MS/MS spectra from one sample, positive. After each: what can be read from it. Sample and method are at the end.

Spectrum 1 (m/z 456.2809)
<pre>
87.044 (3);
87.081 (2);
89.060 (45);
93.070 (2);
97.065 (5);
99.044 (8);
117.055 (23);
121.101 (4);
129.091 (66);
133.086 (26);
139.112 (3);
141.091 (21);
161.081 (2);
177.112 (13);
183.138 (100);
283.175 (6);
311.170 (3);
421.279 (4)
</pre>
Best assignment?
Ion C20H42NO10+, likely [M+NH4]+ of C20H38O10; structure open. RT 7.3 min.
Peaks:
- 89.060 C4H9O2+
- 97.065 C6H9O+
- 99.044 C5H7O2+
- 117.055 C5H9O3+
- 129.091 C7H13O2+
- 133.086 C6H13O3+
- 141.091 C8H13O2+
- 177.112 C8H17O4+
- 183.138 C11H19O2+
- 283.175 C12H27O7+ (loss of C8H15NO3)

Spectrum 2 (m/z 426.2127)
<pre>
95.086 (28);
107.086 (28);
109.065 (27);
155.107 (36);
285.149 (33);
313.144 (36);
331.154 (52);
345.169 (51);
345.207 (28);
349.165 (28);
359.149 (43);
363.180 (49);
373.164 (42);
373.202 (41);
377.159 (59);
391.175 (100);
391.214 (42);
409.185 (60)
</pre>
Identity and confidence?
Ion C21H32NO8+, likely [M+NH4]+ of C21H28O8; structure open. RT 7.2 min.
Peaks:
- 95.086 C7H11+
- 107.086 C8H11+
- 109.065 C7H9O+
- 155.107 C9H15O2+
- 285.149 C18H21O3+ (loss of C3H11NO5)
- 313.144 C19H21O4+ (loss of C2H11NO4)
- 331.154 C19H23O5+ (loss of C2H9NO3)
- 345.169 C20H25O5+ (loss of CH7NO3)
- 349.165 C19H25O6+ (loss of C2H7NO2)
- 359.149 C20H23O6+ (loss of CH9NO2)
- 363.180 C20H27O6+ (loss of CH5NO2)
- 391.175 C21H27O7+ (loss of H2O + NH3)
- 409.185 C21H29O8+ (loss of NH3)

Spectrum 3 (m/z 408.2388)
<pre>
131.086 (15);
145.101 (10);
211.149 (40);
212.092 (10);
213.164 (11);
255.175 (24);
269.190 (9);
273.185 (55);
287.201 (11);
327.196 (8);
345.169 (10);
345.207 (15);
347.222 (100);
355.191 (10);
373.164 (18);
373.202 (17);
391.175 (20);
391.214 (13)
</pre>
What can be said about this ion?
Ion C22H34NO6+, likely [M+NH4]+ of C22H30O6; structure open. RT 7.3 min.
Peaks:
- 131.086 C10H11+
- 145.101 C11H13+
- 211.149 C16H19+ (loss of C6H15NO6)
- 212.092 C10H14NO4+ (loss of C12H20O2)
- 213.164 C16H21+ (loss of C6H13NO6)
- 255.175 C18H23O+ (loss of C4H11NO5)
- 269.190 C19H25O+ (loss of C3H9NO5)
- 273.185 C18H25O2+ (loss of C4H9NO4)
- 287.201 C19H27O2+ (loss of C3H7NO4)
- 327.196 C21H27O3+ (loss of CH7NO3)
- 345.169 C20H25O5+ (loss of C2H9NO)
- 345.207 C21H29O4+ (loss of CH5NO2)
- 347.222 C21H31O4+ (loss of CH3NO2)
- 355.191 C22H27O4+ (loss of 2 H2O + NH3)
- 373.202 C22H29O5+ (loss of H2O + NH3)

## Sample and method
Source given for the study: Ocean Environmental Samples
Instrument: Q Exactive
Method: Q Exactive
Title: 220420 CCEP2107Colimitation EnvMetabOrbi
